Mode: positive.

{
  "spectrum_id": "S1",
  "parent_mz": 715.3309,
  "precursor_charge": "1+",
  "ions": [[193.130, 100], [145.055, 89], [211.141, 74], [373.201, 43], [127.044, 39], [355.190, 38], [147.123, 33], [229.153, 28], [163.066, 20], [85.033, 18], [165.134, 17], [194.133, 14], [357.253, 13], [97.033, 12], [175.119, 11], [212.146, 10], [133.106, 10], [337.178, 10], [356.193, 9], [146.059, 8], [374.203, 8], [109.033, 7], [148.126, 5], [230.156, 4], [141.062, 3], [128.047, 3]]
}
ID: C36H44FN10O3S+ fits the precursor and fragments; [M+H]+ of C36H43FN10O3S. Structure not assigned. tR 256 s.
Fragment ions: 193.130 C6H17N4O3+ | 175.119 C6H15N4O2+ | 145.055 C4H9N4S+ | 133.106 C7H17S+ | 109.033 C3H9O2S+

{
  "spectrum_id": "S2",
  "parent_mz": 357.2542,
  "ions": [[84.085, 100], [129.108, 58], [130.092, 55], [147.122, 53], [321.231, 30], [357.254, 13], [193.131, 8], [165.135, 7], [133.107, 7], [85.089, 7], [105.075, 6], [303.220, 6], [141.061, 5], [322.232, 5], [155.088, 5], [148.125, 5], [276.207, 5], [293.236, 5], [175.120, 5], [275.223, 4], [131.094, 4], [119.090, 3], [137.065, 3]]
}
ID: Unassigned. tR 249 s.

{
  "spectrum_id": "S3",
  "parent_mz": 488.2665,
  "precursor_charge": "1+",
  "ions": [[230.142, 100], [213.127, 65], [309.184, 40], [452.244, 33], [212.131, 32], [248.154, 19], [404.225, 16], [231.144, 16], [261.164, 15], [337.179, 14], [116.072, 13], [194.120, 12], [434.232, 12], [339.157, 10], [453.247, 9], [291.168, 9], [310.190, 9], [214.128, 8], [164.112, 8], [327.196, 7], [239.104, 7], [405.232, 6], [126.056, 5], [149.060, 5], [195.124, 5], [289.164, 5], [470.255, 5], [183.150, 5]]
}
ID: C22H38N3O9+; most likely C22H37N3O9 as [M+H]+. No structure assigned. Estimated probability 0.94. tR 109 s.
Candidates for C22H37N3O9 [M+H]+, with the chance of each: 0.10 CC(C)CC(NCC(=O)C(O)C(O)C(O)CO)C(=O)N1CCCC1C(=O)N1CCCC1C(=O)O (in silico) | 0.06 CCC(C)C(NCC(=O)C(O)C(O)C(O)CO)C(=O)N1CCCC1C(=O)N1CCCC1C(=O)O (in silico) | 0.84 none of these
Fragment ions: 470.255 C22H36N3O8+ (H2O lost) | 452.244 C22H34N3O7+ (2 H2O lost) | 434.232 C22H32N3O6+ (3 H2O lost) | 337.179 C17H25N2O5+ | 289.164 C14H25O6+ | 239.104 C11H15N2O4+ | 213.127 C15H17O+ | 194.120 C11H16NO2+ | 183.150 C10H19N2O+ | 149.060 C9H9O2+ | 126.056 C6H8NO2+ | 116.072 C5H10NO2+

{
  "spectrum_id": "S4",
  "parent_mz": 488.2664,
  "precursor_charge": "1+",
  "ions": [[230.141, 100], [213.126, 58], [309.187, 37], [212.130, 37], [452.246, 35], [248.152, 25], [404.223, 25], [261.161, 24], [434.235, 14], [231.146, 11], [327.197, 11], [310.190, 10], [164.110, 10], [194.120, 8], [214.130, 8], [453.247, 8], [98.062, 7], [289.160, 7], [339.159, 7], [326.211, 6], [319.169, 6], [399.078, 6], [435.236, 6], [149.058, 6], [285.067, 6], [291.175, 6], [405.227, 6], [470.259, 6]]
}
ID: C22H38N3O9+; most likely C22H37N3O9 as [M+H]+. No structure assigned. Estimated probability 0.94. tR 107 s.
Candidates for C22H37N3O9 [M+H]+, with the chance of each: 0.10 CC(C)CC(NCC(=O)C(O)C(O)C(O)CO)C(=O)N1CCCC1C(=O)N1CCCC1C(=O)O (in silico) | 0.06 CCC(C)C(NCC(=O)C(O)C(O)C(O)CO)C(=O)N1CCCC1C(=O)N1CCCC1C(=O)O (in silico) | 0.84 none of these
Fragment ions: 452.246 C22H34N3O7+ (2 H2O lost) | 434.235 C22H32N3O6+ (3 H2O lost) | 404.223 C21H30N3O5+ (CH8O4 lost) | 327.197 C21H27O3+ | 309.187 C21H25O2+ | 261.161 C15H21N2O2+ | 230.141 C11H20NO4+ | 212.130 C11H18NO3+ | 194.120 C11H16NO2+

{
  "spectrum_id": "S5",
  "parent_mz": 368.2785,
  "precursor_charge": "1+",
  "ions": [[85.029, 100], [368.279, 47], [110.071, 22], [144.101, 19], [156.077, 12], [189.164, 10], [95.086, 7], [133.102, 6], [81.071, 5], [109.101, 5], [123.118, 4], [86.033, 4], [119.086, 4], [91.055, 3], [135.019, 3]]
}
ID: Level 3: CAR 14:2 | C21H37NO4 | [M+H]+. tR 341 s.
Fragment ions: 189.164 C14H21+ | 144.101 C7H14NO2+ | 133.102 C10H13+ | 123.118 C9H15+ | 109.101 C8H13+ | 95.086 C7H11+ | 85.029 C4H5O2+ | 81.071 C6H9+

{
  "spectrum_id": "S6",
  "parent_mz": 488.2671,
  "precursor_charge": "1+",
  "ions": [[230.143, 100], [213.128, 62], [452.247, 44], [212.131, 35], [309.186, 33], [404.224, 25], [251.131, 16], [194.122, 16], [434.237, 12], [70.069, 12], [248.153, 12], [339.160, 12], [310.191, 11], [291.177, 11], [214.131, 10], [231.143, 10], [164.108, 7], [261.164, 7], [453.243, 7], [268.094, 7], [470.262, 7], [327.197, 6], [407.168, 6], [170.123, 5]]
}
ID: C22H38N3O9+; most likely C22H37N3O9 as [M+H]+. No structure assigned. Estimated probability 0.93. tR 139 s.
Candidates for C22H37N3O9 [M+H]+, with the chance of each: 0.10 CC(C)CC(NCC(=O)C(O)C(O)C(O)CO)C(=O)N1CCCC1C(=O)N1CCCC1C(=O)O (in silico) | 0.06 CCC(C)C(NCC(=O)C(O)C(O)C(O)CO)C(=O)N1CCCC1C(=O)N1CCCC1C(=O)O (in silico) | 0.84 none of these
Fragment ions: 434.237 C20H36NO9+ (C2H2N2 lost) | 404.224 C21H30N3O5+ (CH8O4 lost) | 327.197 C21H27O3+ | 309.186 C21H25O2+ | 291.177 C21H23O+ | 268.094 C11H14N3O5+ | 251.131 C14H19O4+ | 213.128 C15H17O+ | 164.108 C10H14NO+

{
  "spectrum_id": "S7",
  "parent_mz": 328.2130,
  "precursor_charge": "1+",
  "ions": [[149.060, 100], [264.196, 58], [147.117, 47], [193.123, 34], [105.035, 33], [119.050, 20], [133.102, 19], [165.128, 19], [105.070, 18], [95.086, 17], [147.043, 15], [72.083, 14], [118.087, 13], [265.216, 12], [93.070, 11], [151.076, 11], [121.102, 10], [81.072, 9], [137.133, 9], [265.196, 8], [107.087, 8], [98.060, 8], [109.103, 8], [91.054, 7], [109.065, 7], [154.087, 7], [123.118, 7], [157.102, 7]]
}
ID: Ion formula C17H30NO5+; adduct and structure open. Estimated probability 0.99. tR 330 s.
Fragment ions: 264.196 C16H26NO2+ (CH2O2 + H2O lost) | 193.123 C12H17O2+ | 165.128 C11H17O+ | 157.102 C12H13+ | 154.087 C8H12NO2+ | 151.076 C9H11O2+ | 149.060 C9H9O2+ | 147.117 C11H15+ | 147.043 C9H7O2+ | 137.133 C10H17+ | 133.102 C10H13+ | 123.118 C9H15+ | 121.102 C9H13+ | 119.050 C8H7O+ | 118.087 C5H12NO2+ | 109.103 C8H13+ | 109.065 C7H9O+ | 107.087 C8H11+ | 105.070 C8H9+ | 105.035 C7H5O+ | 98.060 C5H8NO+ | 95.086 C7H11+ | 93.070 C7H9+ | 91.054 C7H7+ | 81.072 C6H9+

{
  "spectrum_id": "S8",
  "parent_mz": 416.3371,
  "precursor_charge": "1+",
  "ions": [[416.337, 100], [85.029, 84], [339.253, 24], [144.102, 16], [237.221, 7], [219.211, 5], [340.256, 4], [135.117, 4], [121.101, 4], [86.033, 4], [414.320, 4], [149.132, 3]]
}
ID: acylcarnitine; CAR 16:0;O; C23H45NO5; [M+H]+. tR 336 s.
Fragment ions: 416.337 C23H46NO5+ precursor | 339.253 C20H35O4+ (C3H11NO lost) | 237.221 C16H29O+ | 219.211 C16H27+ | 144.102 C7H14NO2+ | 135.117 C10H15+ | 121.101 C9H13+ | 85.029 C4H5O2+

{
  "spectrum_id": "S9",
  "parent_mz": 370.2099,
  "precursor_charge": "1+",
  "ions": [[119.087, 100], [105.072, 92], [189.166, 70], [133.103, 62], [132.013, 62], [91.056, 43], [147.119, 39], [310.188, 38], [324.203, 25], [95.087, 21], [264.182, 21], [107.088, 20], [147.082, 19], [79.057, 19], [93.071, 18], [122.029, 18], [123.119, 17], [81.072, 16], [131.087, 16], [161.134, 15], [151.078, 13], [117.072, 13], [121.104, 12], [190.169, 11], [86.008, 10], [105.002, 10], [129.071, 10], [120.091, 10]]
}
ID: C19H32NO4S+; most likely C19H31NO4S as [M+H]+. No structure assigned. Estimated probability 0.97. tR 312 s.
Fragment ions: 324.203 C18H30NO2S+ (CH2O2 lost) | 264.182 C16H26NS+ | 161.134 C12H17+ | 147.082 C10H11O+ | 133.103 C10H13+ | 132.013 C4H6NO2S+ | 131.087 C10H11+ | 129.071 C10H9+ | 123.119 C9H15+ | 122.029 C3H8NO2S+ | 119.087 C9H11+ | 105.072 C8H9+ | 105.002 C3H5O2S+ | 95.087 C7H11+ | 93.071 C7H9+ | 91.056 C7H7+ | 86.008 C3H4NS+ | 81.072 C6H9+

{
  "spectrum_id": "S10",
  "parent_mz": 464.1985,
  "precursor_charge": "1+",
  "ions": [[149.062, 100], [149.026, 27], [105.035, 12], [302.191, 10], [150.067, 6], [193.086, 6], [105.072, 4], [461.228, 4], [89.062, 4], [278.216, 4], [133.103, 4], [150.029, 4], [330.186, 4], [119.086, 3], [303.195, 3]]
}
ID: C23H30NO9+; most likely C23H26O9 as [M+NH4]+. No structure assigned. Estimated probability 0.94. tR 311 s.
Candidates for C23H26O9 [M+NH4]+, with the chance of each: 0.23 O=C(OCCOCCOC(=O)c1ccccc1C(=O)OCCOCCO)c1ccccc1 (in silico) | 0.77 none of these
Fragment ions: 193.086 C11H13O3+ | 149.062 C9H9O2+ | 149.026 C8H5O3+ | 105.035 C7H5O+ | 89.062 C4H9O2+

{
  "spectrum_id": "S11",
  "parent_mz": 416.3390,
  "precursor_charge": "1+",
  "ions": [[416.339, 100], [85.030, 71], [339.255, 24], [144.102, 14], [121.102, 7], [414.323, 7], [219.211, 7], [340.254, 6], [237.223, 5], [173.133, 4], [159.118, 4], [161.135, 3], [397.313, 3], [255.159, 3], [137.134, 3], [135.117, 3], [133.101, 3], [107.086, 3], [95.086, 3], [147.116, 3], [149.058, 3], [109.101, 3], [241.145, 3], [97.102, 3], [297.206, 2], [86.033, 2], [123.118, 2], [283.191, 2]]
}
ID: Lipid: CAR 16:0;O (C23H45NO5, [M+H]+). tR 328 s.
Fragment ions: 416.339 C23H46NO5+ precursor | 339.255 C20H35O4+ (C3H11NO lost) | 237.223 C16H29O+ | 219.211 C16H27+ | 173.133 C13H17+ | 161.135 C12H17+ | 159.118 C12H15+ | 144.102 C7H14NO2+ | 137.134 C10H17+ | 135.117 C10H15+ | 133.101 C10H13+ | 121.102 C9H13+ | 107.086 C8H11+ | 95.086 C7H11+ | 85.030 C4H5O2+

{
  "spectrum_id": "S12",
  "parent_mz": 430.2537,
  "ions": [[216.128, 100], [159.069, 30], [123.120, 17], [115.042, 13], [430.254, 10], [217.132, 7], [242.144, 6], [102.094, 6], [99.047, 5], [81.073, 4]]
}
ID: Not annotated. tR 207 s.

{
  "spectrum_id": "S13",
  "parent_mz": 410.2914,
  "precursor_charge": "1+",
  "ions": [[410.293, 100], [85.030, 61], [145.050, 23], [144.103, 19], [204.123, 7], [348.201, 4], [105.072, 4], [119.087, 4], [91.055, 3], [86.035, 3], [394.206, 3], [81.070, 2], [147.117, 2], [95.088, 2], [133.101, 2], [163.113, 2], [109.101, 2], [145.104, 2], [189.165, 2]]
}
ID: Lipid: CAR 16:3;O (C23H39NO5, [M+H]+). tR 329 s.
Fragment ions: 410.293 C23H40NO5+ precursor | 204.123 C9H18NO4+ | 145.050 C6H9O4+ | 144.103 C7H14NO2+ | 119.087 C9H11+ | 105.072 C8H9+ | 91.055 C7H7+ | 85.030 C4H5O2+ | 81.070 C6H9+

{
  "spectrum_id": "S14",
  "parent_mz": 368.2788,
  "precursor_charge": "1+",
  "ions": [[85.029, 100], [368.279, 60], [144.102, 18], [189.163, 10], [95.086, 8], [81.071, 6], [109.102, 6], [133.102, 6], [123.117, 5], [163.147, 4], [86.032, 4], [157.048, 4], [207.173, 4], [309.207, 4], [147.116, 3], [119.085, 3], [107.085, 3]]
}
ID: CAR 14:2, C21H37NO4, [M+H]+; acylcarnitine by its class-specific fragments. tR 340 s.
Fragment ions: 368.279 C21H38NO4+ precursor | 189.163 C14H21+ | 163.147 C12H19+ | 144.102 C7H14NO2+ | 133.102 C10H13+ | 123.117 C9H15+ | 109.102 C8H13+ | 95.086 C7H11+ | 85.029 C4H5O2+ | 81.071 C6H9+

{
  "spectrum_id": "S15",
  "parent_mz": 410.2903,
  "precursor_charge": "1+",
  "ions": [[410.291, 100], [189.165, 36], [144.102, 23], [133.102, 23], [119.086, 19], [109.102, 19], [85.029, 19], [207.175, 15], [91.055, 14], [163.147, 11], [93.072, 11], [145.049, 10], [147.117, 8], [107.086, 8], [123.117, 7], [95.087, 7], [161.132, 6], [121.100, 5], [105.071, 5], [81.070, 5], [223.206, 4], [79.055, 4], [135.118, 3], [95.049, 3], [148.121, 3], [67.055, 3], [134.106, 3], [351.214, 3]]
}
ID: [M+H]+ of CAR 16:3;O, C23H39NO5 (rule-based lipid annotation). tR 334 s.
Fragment ions: 410.291 C23H40NO5+ precursor | 223.206 C15H27O+ | 207.175 C14H23O+ | 189.165 C14H21+ | 163.147 C12H19+ | 161.132 C12H17+ | 147.117 C11H15+ | 145.049 C6H9O4+ | 144.102 C7H14NO2+ | 135.118 C10H15+ | 133.102 C10H13+ | 123.117 C9H15+ | 121.100 C9H13+ | 119.086 C9H11+ | 109.102 C8H13+ | 107.086 C8H11+ | 105.071 C8H9+ | 95.087 C7H11+ | 95.049 C6H7O+ | 93.072 C7H9+ | 91.055 C7H7+ | 85.029 C4H5O2+ | 81.070 C6H9+ | 79.055 C6H7+ | 67.055 C5H7+

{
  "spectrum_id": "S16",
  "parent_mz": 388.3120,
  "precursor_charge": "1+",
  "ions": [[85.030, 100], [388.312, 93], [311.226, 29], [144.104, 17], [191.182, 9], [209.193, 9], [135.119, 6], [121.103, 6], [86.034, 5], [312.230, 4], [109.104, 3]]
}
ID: Ion formula C21H42NO5+; adduct and structure open. Estimated probability 0.90. tR 307 s.
Fragment ions: 388.312 C21H42NO5+ precursor | 311.226 C18H31O4+ (C3H11NO lost) | 209.193 C14H25O+ | 191.182 C14H23+ | 121.103 C9H13+ | 85.030 C4H5O2+

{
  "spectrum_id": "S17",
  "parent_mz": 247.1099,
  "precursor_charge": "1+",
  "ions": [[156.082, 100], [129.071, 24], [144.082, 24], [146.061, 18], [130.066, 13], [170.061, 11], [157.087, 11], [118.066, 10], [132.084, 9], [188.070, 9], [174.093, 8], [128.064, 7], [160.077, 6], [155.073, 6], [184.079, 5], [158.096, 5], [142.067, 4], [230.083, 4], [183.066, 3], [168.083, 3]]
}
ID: C13H15N2O3+; most likely C13H14N2O3 as [M+H]+. No structure assigned. Estimated probability 0.99. tR 86 s.
Candidates for C13H14N2O3 [M+H]+, with the chance of each: 0.38 O=C(O)C1Cc2c([nH]c3ccccc23)C(CO)N1 | 0.04 3-(2-acetyl-1H-indol-3-yl)-2-aminopropanoic acid, CC(=O)c1[nH]c2ccccc2c1CC(N)C(=O)O | 0.03 3-(3-acetylindol-3-yl)-2-aminopropanoic acid, CC(=O)C1(CC(N)C(=O)O)C=Nc2ccccc21 | 0.55 none of these
Fragment ions: 188.070 C11H10NO2+ (C2H5NO lost) | 174.093 C11H12NO+ (C2H3NO2 lost) | 170.061 C11H8NO+ (C2H7NO2 lost) | 160.077 C10H10NO+ (C3H5NO2 lost) | 158.096 C11H12N+ (C2H3NO3 lost) | 156.082 C11H10N+ (C2H5NO3 lost) | 155.073 C8H11O3+ (C5H4N2 lost) | 146.061 C9H8NO+ | 144.082 C10H10N+ | 142.067 C10H8N+ | 130.066 C9H8N+ | 129.071 C10H9+ | 118.066 C8H8N+

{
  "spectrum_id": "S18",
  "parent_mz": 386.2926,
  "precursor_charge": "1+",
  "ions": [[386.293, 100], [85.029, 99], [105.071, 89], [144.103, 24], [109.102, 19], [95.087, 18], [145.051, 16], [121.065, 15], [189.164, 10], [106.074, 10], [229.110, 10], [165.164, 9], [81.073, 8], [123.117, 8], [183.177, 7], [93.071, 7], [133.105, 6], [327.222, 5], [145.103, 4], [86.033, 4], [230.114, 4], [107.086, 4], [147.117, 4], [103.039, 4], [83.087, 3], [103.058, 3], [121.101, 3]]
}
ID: acylcarnitine; CAR 14:1;O; C21H39NO5; [M+H]+. tR 323 s.
Fragment ions: 386.293 C21H40NO5+ precursor | 229.110 C11H17O5+ | 189.164 C14H21+ | 183.177 C12H23O+ | 165.164 C12H21+ | 145.103 C11H13+ | 145.051 C6H9O4+ | 144.103 C7H14NO2+ | 123.117 C9H15+ | 121.065 C8H9O+ | 109.102 C8H13+ | 107.086 C8H11+ | 105.071 C8H9+ | 95.087 C7H11+ | 93.071 C7H9+ | 85.029 C4H5O2+

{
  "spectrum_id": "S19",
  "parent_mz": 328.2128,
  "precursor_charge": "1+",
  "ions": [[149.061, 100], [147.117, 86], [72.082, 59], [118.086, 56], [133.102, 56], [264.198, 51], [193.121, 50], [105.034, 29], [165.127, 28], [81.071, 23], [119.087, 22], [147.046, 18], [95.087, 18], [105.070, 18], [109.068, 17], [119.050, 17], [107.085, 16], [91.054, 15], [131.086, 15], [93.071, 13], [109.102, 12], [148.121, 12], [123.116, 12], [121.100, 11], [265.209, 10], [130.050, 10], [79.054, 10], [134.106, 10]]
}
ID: Ion formula C17H30NO5+; adduct and structure open. Estimated probability 0.99. tR 332 s.
Fragment ions: 264.198 C16H26NO2+ (CH2O2 + H2O lost) | 193.121 C12H17O2+ | 165.127 C11H17O+ | 149.061 C9H9O2+ | 147.117 C11H15+ | 147.046 C9H7O2+ | 133.102 C10H13+ | 131.086 C10H11+ | 130.050 C5H8NO3+ | 123.116 C9H15+ | 121.100 C9H13+ | 119.050 C8H7O+ | 118.086 C5H12NO2+ | 109.102 C8H13+ | 107.085 C8H11+ | 105.070 C8H9+ | 105.034 C7H5O+ | 95.087 C7H11+ | 93.071 C7H9+ | 91.054 C7H7+ | 81.071 C6H9+ | 79.054 C6H7+ | 72.082 C4H10N+

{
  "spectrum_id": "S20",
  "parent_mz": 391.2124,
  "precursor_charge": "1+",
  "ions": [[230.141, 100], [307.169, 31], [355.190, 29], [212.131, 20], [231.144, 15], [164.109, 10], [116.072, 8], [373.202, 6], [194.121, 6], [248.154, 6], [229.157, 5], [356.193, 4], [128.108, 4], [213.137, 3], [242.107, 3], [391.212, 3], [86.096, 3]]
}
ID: C17H31N2O8+; most likely C17H30N2O8 as [M+H]+. No structure assigned. Likely class: Carboxylic acids and derivatives. Estimated probability 0.94. tR 104 s.
Candidates for C17H30N2O8 [M+H]+, with the chance of each: 0.17 CC(C)CC(NCC(=O)C(O)C(O)C(O)CO)C(=O)N1CCCC1C(=O)O (in silico) | 0.03 CCC(C)C(NCC(=O)C(O)C(O)C(O)CO)C(=O)N1CCCC1C(=O)O (in silico) | 0.80 none of these
Fragment ions: 391.212 C17H31N2O8+ precursor | 373.202 C17H29N2O7+ (H2O lost) | 355.190 C17H27N2O6+ (2 H2O lost) | 307.169 C16H23N2O4+ (CH8O4 lost) | 230.141 C11H20NO4+ | 229.157 C11H21N2O3+ | 164.109 C10H14NO+ | 116.072 C5H10NO2+

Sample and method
Species: Homo sapiens
Acquired on: maXis
Preparation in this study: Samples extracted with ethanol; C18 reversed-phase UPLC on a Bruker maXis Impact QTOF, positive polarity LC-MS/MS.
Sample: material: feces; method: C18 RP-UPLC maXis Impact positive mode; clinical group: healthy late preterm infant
